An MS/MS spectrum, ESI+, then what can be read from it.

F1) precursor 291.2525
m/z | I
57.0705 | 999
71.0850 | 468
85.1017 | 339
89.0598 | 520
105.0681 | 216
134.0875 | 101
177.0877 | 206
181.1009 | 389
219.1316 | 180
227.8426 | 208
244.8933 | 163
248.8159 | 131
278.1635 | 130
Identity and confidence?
C16H35O4+; most likely C16H34O4 as [M+H]+. No structure assigned. Likely class: Organooxygen compounds. Elutes at 2.1 min.
Peak assignments: 85.1017 C6H13+; 71.0850 C5H11+; 57.0705 C4H9+
Structure candidates for C16H34O4 [M+H]+, most likely first: 2-[2-(2-decoxyethoxy)ethoxy]ethanol, CCCCCCCCCCOCCOCCOCCO 0.46; 2-[2-[2-(3-methylnonoxy)ethoxy]ethoxy]ethanol, CCCCCCC(C)CCOCCOCCOCCO 0.04; other 0.50

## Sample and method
MS platform: 6545 Q-TOF LC/MS
This injection: method: Agilent 6545 Q-TOF LC/MS; run type: blank
Data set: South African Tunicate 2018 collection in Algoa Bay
